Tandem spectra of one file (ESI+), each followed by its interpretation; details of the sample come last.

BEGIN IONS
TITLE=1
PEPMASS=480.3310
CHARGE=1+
60.081 22 C3H10N+
75.027 30
81.070 6 C6H9+
84.081 6 C5H10N+
85.029 100 C4H5O2+
95.086 13 C7H11+
105.070 6 C8H9+
123.044 57 C7H7O2+
126.022 20
151.076 22 C9H11O2+
191.107 11 C12H15O2+
319.226 42 C20H31O3+
480.333 62 C27H46NO6+ precursor
END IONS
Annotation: Level 3: CAR 20:4;O2 | C27H45NO6 | [M+H]+. The places of the oxygens and of any double bond are not determined. RT = 5.0 min

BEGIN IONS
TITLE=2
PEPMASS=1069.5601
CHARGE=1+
71.049 25 C4H7O+
85.029 82 C4H5O2+
95.086 33 C7H11+
109.101 26 C8H13+
127.039 48 C6H7O3+
129.055 25 C6H9O3+
141.018 35 C6H5O4+
145.050 83 C6H9O4+
177.164 25 C13H21+
201.164 30 C15H21+
203.180 27 C15H23+
217.195 24 C16H25+
405.352 28 C30H45+
423.362 100 C30H47O+
END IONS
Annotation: Soyasaponin bg, CC1=C(O)C(=O)CC(OC2CC(C)(C)CC3C4=CCC5C6(C)CCC(OC7OC(C(=O)O)C(O)C(O)C7OC7OC(CO)C(O)C(O)C7OC7OC(C)C(O)C(O)C7O)C(C)(CO)C6CCC5(C)C4(C)CCC23C)O1 or a close isomer (C54H84O21, [M+H]+). RT = 5.3 min.
Chance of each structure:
0.21 Soyasaponin bg, CC1=C(O)C(=O)CC(OC2CC(C)(C)CC3C4=CCC5C6(C)CCC(OC7OC(C(=O)O)C(O)C(O)C7OC7OC(CO)C(O)C(O)C7OC7OC(C)C(O)C(O)C7O)C(C)(CO)C6CCC5(C)C4(C)CCC23C)O1 as [M+H]+
0.03 Primulic acid, CC1OC(OC2C(OC3CCC4(C)C(CCC5(C)C4CC=C4C6CC(C)(C)CCC6(CO)C(O)CC45C)C3(C)C)OC(C(=O)O)C(OC3OC(COC4OC(CO)C(O)C(O)C4O)C(O)C(O)C3O)C2O)C(O)C(O)C1O as [M+H-2H2O]+
0.76 something else

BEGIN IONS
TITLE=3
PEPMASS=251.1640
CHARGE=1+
57.070 13 C4H9+
73.065 3
107.049 4
175.075 5
177.091 7 C11H13O2+ loss of C4H10O
179.107 22 C11H15O2+ loss of C4H8O
191.107 100 C12H15O2+ loss of C3H8O
192.110 5
205.122 6 C13H17O2+ loss of C2H6O
233.154 34 C15H21O2+ loss of H2O
251.164 42 C15H23O3+ precursor
END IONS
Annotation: C15H23O3+; most likely C15H22O3 as [M+H]+. No structure assigned. RT = 5.7 min

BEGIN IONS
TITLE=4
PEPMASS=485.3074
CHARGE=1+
69.070 3 C5H9+
81.070 9 C6H9+
85.028 4 C4H5O2+
107.085 4 C8H11+
115.036 21 C3H8NaO3+
151.076 5 C9H11O2+
162.113 4
393.262 53 C21H38NaO5+ loss of C3H8O3
394.265 5
413.305 13
414.306 4
431.305 3
432.322 3
485.311 100 C24H46NaO8+ precursor
END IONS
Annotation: Ion formula C24H46NaO8+; adduct and structure open. RT = 5.2 min

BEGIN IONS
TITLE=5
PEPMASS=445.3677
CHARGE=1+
95.086 19 C7H11+
107.086 14 C8H11+
109.101 16 C8H13+
119.086 100 C9H11+
121.101 15 C9H13+
135.081 34 C9H11O+
147.117 11 C11H15+
149.096 35 C10H13O+
159.117 11 C12H15+
161.133 11 C12H17+
175.149 12 C13H19+
219.175 17 C15H23O+
409.347 10 C29H45O+ loss of 2 H2O
427.357 14 C29H47O2+ loss of H2O
END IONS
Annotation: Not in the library, but it fragments like Allobetulin (CC1(C)CCC23CCC4(C)C(CCC5C6(C)CCC(O)C(C)(C)C6CCC54C)C2C1OC3) offset by +1.9793 = +O -CH2. That gives C29H48O3 ([M+H]+). Treat the relationship as a lead only. RT = 5.8 min

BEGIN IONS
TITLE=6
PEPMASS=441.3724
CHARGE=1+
81.070 27 C6H9+
85.029 100 C4H5O2+
95.086 42 C7H11+
107.086 32 C8H11+
109.101 42 C8H13+
121.101 24 C9H13+
133.101 20 C10H13+
135.117 32 C10H15+
147.117 39 C11H15+
149.096 28 C10H13O+
149.133 24 C11H17+
161.133 27 C12H17+
163.148 20 C12H19+
203.180 28 C15H23+
END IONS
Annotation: Ion formula C30H49O2+; adduct and structure open. Likely class: Prenol lipids. RT = 5.4 min

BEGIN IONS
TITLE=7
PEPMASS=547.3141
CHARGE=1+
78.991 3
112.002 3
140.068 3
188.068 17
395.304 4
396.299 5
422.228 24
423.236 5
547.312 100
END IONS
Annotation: Unknown. RT = 5.6 min

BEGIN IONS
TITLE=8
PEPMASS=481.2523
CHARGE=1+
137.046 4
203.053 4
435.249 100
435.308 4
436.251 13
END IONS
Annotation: Unassigned. RT = 5.4 min

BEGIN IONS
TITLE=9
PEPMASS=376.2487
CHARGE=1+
57.071 4
69.070 8 C5H9+
73.052 4
90.977 5
91.055 9 C7H7+
95.085 4 C7H11+
128.107 7 C7H14NO+
158.020 4
244.266 4
252.123 100 C13H18NO4+
308.186 31 C17H26NO4+ loss of C5H8
357.280 19
358.282 7
END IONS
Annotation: Ion formula C22H34NO4+; adduct and structure open. RT = 5.7 min

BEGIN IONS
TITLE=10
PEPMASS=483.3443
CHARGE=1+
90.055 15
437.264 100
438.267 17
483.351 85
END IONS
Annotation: Unassigned. RT = 5.7 min

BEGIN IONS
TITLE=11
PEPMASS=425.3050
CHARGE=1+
71.086 8 C5H11+
81.070 17 C6H9+
90.977 38
95.086 29 C7H11+
105.070 7 C8H9+
107.085 9 C8H11+
109.101 19 C8H13+
133.101 26 C10H13+
151.076 57 C9H11O2+
159.117 15 C12H15+
191.107 79 C12H15O2+
220.935 22
285.242 100 C17H33O3+
355.263 22 C24H35O2+ loss of C4H6O
END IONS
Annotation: Ion formula C28H41O3+; adduct and structure open. RT = 5.5 min

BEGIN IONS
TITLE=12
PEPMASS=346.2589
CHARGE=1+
67.055 8 C5H7+
80.948 7
81.070 16 C6H9+
85.029 9 C4H5O2+
93.070 6 C7H9+
95.085 13 C7H11+
109.101 8 C8H13+
121.101 20 C9H13+
123.117 7 C9H15+
145.101 6 C11H13+
265.216 16 C17H29O2+ loss of CH7NO3
275.200 33 C18H27O2+ loss of H9NO3
293.211 100 C18H29O3+ loss of 2 H2O + NH3
311.221 36 C18H31O4+ loss of H2O + NH3
END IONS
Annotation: C18H36NO5+; most likely C18H32O5 as [M+NH4]+. No structure assigned. RT = 5.2 min

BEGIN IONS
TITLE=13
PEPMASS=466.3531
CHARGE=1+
81.070 12 C6H9+
95.086 15 C7H11+
109.102 11 C8H13+
145.102 12 C11H13+
149.132 9 C11H17+
159.117 14 C12H15+
241.195 11
271.205 15
395.295 51 C27H39O2+ loss of H9NO3
396.299 10
413.306 100 C27H41O3+ loss of 2 H2O + NH3
414.310 17
431.316 62 C27H43O4+ loss of H2O + NH3
432.321 10
END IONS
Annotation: Level 3: related to the [M+NH4]+ ion of ChenoDeoxyCholic acid, CC(CCC(=O)O)C1CCC2C3C(O)CC4CC(O)CCC4(C)C3CCC12C, with +C3H4O (+56.0262 Da). Ion C27H48NO5+, neutral C27H44O5. Treat the relationship as a lead only. RT = 5.3 min

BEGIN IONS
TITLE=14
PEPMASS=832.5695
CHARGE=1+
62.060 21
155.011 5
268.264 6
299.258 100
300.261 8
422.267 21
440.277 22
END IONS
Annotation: No confident match or formula. RT = 5.8 min

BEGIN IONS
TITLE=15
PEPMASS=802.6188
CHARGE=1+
135.117 4
161.132 3
175.148 3
195.138 4
215.180 5 C16H23+
221.154 4 C14H21O2+
229.195 3
247.169 3
321.258 4 C24H33+
339.268 12 C24H35O+
357.279 100 C24H37O2+
358.283 11
375.289 7 C24H39O3+
410.326 5 C24H44NO4+
END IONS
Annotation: Ion formula C48H84NO8+; adduct and structure open. Another ion of the same compound would help confirm this. RT = 5.7 min

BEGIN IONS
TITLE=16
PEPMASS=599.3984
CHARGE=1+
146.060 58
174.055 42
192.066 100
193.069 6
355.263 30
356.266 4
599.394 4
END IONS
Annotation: Unassigned. RT = 5.8 min

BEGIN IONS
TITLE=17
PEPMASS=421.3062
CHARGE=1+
67.055 14 C5H7+
72.081 9 C4H10N+
81.070 18 C6H9+
109.101 13 C8H13+
114.091 38 C6H12NO+
131.118 25 C6H15N2O+
147.080 20 C10H11O+
149.096 9 C10H13O+
163.075 12 C10H11O2+
175.076 17 C11H11O2+
273.185 12 C18H25O2+
344.261 14
403.296 100 C24H39N2O3+ loss of H2O
404.298 12
END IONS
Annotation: C24H41N2O4+; most likely C24H40N2O4 as [M+H]+. No structure assigned. RT = 5.3 min

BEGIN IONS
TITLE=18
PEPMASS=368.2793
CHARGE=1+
60.081 12 C3H10N+
67.055 4
69.070 4
81.070 6 C6H9+
85.029 100 C4H5O2+
95.086 4 C7H11+
109.101 5 C8H13+
133.101 4 C10H13+
144.102 4 C7H14NO2+
189.164 7 C14H21+
368.281 47 C21H38NO4+ precursor
END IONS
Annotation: Ion formula C21H38NO4+; adduct and structure open. Likely class: Fatty Acyls. RT = 5.3 min

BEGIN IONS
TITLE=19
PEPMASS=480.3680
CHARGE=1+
81.070 7 C6H9+
107.086 14 C8H11+
109.101 8 C8H13+
137.060 13 C8H9O2+
147.117 6 C11H15+
213.163 6 C16H21+
227.181 7 C17H23+
253.194 11 C19H25+
255.211 17 C19H27+
295.241 16
401.306 13 C26H41O3+ loss of C2H9NO2
409.311 100 C28H41O2+ loss of H9NO3
410.313 19
427.323 24 C28H43O3+ loss of 2 H2O + NH3
END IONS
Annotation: C28H50NO5+; most likely C28H46O5 as [M+NH4]+. No structure assigned. Likely class: Steroids and steroid derivatives. RT = 5.9 min.
Chance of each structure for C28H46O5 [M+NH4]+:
0.12 CC(C=CC(C)C1CCC2C3C(O)CC4CC(O)CCC4(C)C3CC(O)C12C)C(C)C(=O)O
0.05 CC(=CCCC(C)C1CCC2C3C(O)CC4CC(O)CC(C)C4(C)C3CC(O)C12C)C(=O)O
0.05 Methyl-3,7,12-trihydroxycholest-24-ene-26-oate, COC(=O)C(C)=CCCC(C)C1CCC2C3C(O)CC4CC(O)CCC4(C)C3CC(O)C12C
0.03 CC(C)C(C=CC(C)C1CCC2C3C(O)CC4CC(O)CCC4(C)C3CC(O)C12C)C(=O)O
0.75 something else

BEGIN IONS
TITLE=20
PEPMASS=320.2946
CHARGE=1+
69.070 2 C5H9+
80.050 18 C5H6N+
83.086 2 C6H11+
93.071 2 C7H9+
95.086 3 C7H11+
107.086 2 C8H11+
109.101 2 C8H13+
119.086 2 C9H11+
137.096 2 C9H13O+
147.117 2 C11H15+
165.091 2
282.941 2
303.229 2
320.295 100 C21H38NO+ precursor
END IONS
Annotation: Best ion formula, uncertain: C21H38NO+. RT = 5.1 min.
Chance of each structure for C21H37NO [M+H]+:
0.08 CC(N)C1CCC2C3CCC4CC(O)CCC4(C)C3CCC12C
0.07 Funtumidine, CC(O)C1CCC2C3CCC4CC(N)CCC4(C)C3CCC12C
0.03 5-(14-methylpentadecyl)-1H-pyrrole-2-carbaldehyde, CC(C)CCCCCCCCCCCCCc1ccc(C=O)[nH]1
0.82 something else

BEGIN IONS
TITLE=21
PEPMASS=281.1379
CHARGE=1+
57.034 6 C3H5O+
61.029 8 C2H5O2+
69.034 37 C4H5O+
82.945 14
83.049 7 C5H7O+
83.086 4 C6H11+
85.028 12 C4H5O2+
91.039 6 C3H7O3+
95.085 6 C7H11+
97.101 5 C7H13+
107.085 46 C8H11+
111.044 6 C6H7O2+
129.055 6 C6H9O3+
135.080 100 C9H11O+
END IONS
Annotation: Ion formula C15H21O5+; adduct and structure open. RT = 5.6 min.
Chance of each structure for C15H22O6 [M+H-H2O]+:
0.27 Cc1ccc(C2OC(CO)C(O)C(C(O)CO)O2)cc1C
0.09 Cc1ccc(C2OCC(O)C(C(O)C(O)CO)O2)cc1C
0.07 Cc1ccc(C2OCC(O)C(C(O)C(O)CO)O2)c(C)c1
0.57 something else

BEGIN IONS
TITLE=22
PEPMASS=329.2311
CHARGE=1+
67.055 16 C5H7+
81.070 29 C6H9+
93.070 17 C7H9+
95.086 16 C7H11+
107.086 15 C8H11+
109.101 15 C8H13+
119.049 44 C8H7O+
121.101 17 C9H13+
131.086 17 C10H11+
135.117 8 C10H15+
153.092 16 C9H13O2+
255.212 14
275.200 33 C18H27O2+ loss of 3 H2O
293.211 100 C18H29O3+ loss of 2 H2O
END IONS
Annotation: Ion formula C18H33O5+; adduct and structure open. RT = 5.2 min

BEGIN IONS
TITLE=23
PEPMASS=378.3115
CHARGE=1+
69.070 2 C5H9+
81.070 4 C6H9+
90.939 2
95.060 9 C5H7N2+
95.085 2 C7H11+
109.101 2 C8H13+
121.065 2 C8H9O+
123.116 2
305.295 40 C20H37N2+ loss of C2H3NO2
321.889 2
332.306 37 C21H38N3+ loss of CH2O2
333.308 2
334.321 3 C21H40N3+ loss of CO2
378.312 100 C22H40N3O2+ precursor
END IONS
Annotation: C22H40N3O2+; most likely C22H39N3O2 as [M+H]+. No structure assigned. Likely class: Carboxylic acids and derivatives. RT = 5.3 min.
Chance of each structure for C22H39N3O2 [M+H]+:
0.19 CCCCCCCCCCCCCCCC1NC(C(=O)O)Cc2[nH]cnc21 (in silico)
0.81 something else

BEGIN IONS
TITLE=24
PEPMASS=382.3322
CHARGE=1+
60.081 3 C3H10N+
67.055 4 C5H7+
81.070 10 C6H9+
85.029 2 C4H5O2+
95.085 5 C7H11+
102.091 45 C5H12NO+
103.123 2
104.107 33 C5H14NO+
109.101 3 C8H13+
135.116 2 C10H15+
169.140 2
223.175 2
350.031 3
382.333 100 C23H44NO3+ precursor
END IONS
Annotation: Ion formula C23H44NO3+; adduct and structure open. RT = 5.5 min

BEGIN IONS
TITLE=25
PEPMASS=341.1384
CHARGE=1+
95.085 4
165.019 73 C8H5O4+
183.029 100 C8H7O5+
184.032 3
285.076 54 C16H13O5+ loss of C4H8
286.080 8
341.139 35 C20H21O5+ precursor
END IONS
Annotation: Ion formula C20H21O5+; adduct and structure open. Likely class: Flavonoids. RT = 5.3 min

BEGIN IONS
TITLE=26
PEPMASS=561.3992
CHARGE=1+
67.055 6 C5H7+
69.070 7 C5H9+
81.070 23 C6H9+
95.086 20 C7H11+
109.101 10 C8H13+
123.117 7 C9H15+
133.101 8 C10H13+
147.117 41 C11H15+
165.127 21 C11H17O+
193.122 6 C12H17O2+
229.143 100 C12H21O4+
261.221 6 C18H29O+
279.231 30 C18H31O2+
297.240 9
END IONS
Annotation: C30H57O9+; most likely C30H56O9 as [M+H]+. No structure assigned. RT = 5.5 min

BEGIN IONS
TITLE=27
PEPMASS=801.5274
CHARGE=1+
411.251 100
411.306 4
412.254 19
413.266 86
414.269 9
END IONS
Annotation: Unassigned. RT = 5.5 min

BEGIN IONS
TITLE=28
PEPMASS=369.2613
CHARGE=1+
74.072 5
97.101 1
105.070 37 C8H9+
109.101 2 C8H13+
119.086 1
121.101 1
135.117 1
142.159 1
157.102 1
173.095 1
334.307 2
369.261 100 C19H38NaO5+ precursor
END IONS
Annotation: C19H38NaO5+; most likely C19H38O5 as [M+Na]+. No structure assigned. Likely class: Fatty Acyls. Another ion of the same compound would help confirm this. RT = 5.0 min

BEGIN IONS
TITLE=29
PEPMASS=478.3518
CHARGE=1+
95.086 8 C7H11+
109.101 10 C8H13+
121.101 8 C9H13+
125.096 11 C8H13O+
133.101 12 C10H13+
143.106 21 C8H15O2+
149.096 10 C10H13O+
151.076 59 C9H11O2+
191.107 100 C12H15O2+
201.164 8 C15H21+
205.122 5 C13H17O2+
251.180 13 C19H23+
425.304 9 C28H41O3+ loss of 2 H2O + NH3
433.233 5
END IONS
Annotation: C28H48NO5+; most likely C28H44O5 as [M+NH4]+. No structure assigned. Likely class: Prenol lipids. RT = 5.5 min

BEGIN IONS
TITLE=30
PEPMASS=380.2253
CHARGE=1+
69.070 13 C5H9+
75.027 71 C3H7S+
92.053 27 C3H10NS+
111.117 10 C8H15+
139.112 14 C9H15O+
151.076 100 C9H11O2+
177.091 10 C11H13O2+
182.154 10 C11H20NO+
191.107 40 C12H15O2+
205.123 5 C13H17O2+
230.158 79 C12H24NOS+
242.158 13 C13H24NOS+
271.169 11 C18H23O2+
380.220 17
END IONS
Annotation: C21H34NO3S+; most likely C21H33NO3S as [M+H]+. No structure assigned. RT = 5.4 min.
Chance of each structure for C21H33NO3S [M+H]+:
0.21 CSCCNC(=O)C(C)CCCC1(C)CCc2cc(O)c(C)c(C)c2O1 (in silico)
0.79 something else
